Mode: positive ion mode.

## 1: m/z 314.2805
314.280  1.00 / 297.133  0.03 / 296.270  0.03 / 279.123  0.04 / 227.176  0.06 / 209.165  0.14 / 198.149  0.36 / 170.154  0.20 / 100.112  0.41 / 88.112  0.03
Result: Ion C17H36N3O2+, likely [M+H]+ of C17H35N3O2; structure open. Confidence 0.97. Eluted at 279 s.
Ranked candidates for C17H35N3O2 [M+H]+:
CCCCCNC(=O)CCCCC(=O)NCCCCCCN (in silico) (0.20)
not listed (0.80)
Assigned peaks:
88.112 C5H14N+
100.112 C6H14N+
170.154 C10H20NO+
198.149 C11H20NO2+
227.176 C12H23N2O2+ (loss of C5H13N)
296.270 C17H34N3O+ (loss of H2O)
314.280 C17H36N3O2+ precursor

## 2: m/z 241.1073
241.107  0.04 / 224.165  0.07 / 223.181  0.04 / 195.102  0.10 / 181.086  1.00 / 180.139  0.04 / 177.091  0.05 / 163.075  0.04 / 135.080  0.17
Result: Ion C12H17O5+, likely [M+H]+ of C12H16O5; structure open. Confidence 0.92. Eluted at 287 s.
Assigned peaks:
135.080 C9H11O+
163.075 C10H11O2+ (loss of C2H6O3)
177.091 C11H13O2+ (loss of CH2O2 + H2O)
181.086 C10H13O3+ (loss of C2H4O2)
195.102 C11H15O3+ (loss of CH2O2)
241.107 C12H17O5+ precursor

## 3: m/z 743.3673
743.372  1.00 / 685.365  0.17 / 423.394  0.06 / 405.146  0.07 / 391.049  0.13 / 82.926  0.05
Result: Ion C31H60NaO18+, likely [M+Na]+ of C31H60O18; structure open. Class: Carboxylic acids and derivatives. This ion alone may not settle the call. Confidence 0.92. Eluted at 339 s.
Assigned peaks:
685.365 C31H57O16+ (loss of H3NaO2)
743.372 C31H60NaO18+ precursor

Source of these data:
Source given for the study: environmental samples
MS platform: Q Exactive
Sample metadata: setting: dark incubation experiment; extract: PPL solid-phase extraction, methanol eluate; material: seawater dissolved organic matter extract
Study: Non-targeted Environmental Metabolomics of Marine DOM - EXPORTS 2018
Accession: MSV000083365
